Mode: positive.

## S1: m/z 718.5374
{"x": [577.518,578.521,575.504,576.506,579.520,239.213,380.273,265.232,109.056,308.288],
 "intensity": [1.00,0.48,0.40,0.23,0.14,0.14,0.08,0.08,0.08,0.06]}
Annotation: Fragments are those of a phosphatidylethanolamine. Mass fits PE 34:1, C39H76NO8P, as [M+H]+. Retention 291 s.
Peak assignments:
  577.518 C37H69O4+ loss of C2H8NO4P
  575.504 C37H67O4+ loss of C2H10NO4P

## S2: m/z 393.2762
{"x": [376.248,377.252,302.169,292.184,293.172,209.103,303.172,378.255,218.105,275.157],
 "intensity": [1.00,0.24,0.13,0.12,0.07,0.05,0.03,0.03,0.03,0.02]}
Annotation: Ion C20H38N2NaO4+; neutral C20H38N2O4, RDBE 3; structure open. Retention 266 s.
Peak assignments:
  376.248 C20H35NNaO4+ loss of NH3
  293.172 C15H26NaO4+ loss of C5H12N2

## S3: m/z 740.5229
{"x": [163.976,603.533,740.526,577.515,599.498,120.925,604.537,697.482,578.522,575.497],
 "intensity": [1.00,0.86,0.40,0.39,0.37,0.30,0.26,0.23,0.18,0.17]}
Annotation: Lipid PE 34:1 (C39H76NO8P, [M+Na]+); chains and positions are not fixed. Another ion of the same compound would help confirm this. Retention 355 s.
Peak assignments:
  740.526 C39H76NNaO8P+ precursor
  697.482 C37H71NaO8P+ loss of C2H5N
  603.533 C37H72NaO4+ loss of C2H4NO4P
  599.498 C37H68NaO4+ loss of C2H8NO4P
  163.976 C3H3NO5P+

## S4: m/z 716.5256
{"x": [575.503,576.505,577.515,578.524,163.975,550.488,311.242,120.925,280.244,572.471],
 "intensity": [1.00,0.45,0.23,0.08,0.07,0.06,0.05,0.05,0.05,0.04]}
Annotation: Lipid: PE 34:2 (C39H74NO8P, [M+H]+). Retention 559 s.
Peak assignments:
  575.503 C37H67O4+ loss of C2H8NO4P
  163.975 C3H3NO5P+

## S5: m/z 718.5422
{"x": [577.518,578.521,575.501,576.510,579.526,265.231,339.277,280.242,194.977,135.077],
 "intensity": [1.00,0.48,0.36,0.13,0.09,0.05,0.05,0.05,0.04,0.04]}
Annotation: phosphatidylethanolamine; PE 34:1; C39H76NO8P; [M+H]+. Only the total of carbons and double bonds is known. Retention 326 s.
Peak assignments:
  577.518 C37H69O4+ loss of C2H8NO4P
  576.510 C33H71NO4P+ loss of C6H6O4
  575.501 C37H67O4+ loss of C2H10NO4P

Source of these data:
Instrument: impact HD
Run details: run type: blank
Data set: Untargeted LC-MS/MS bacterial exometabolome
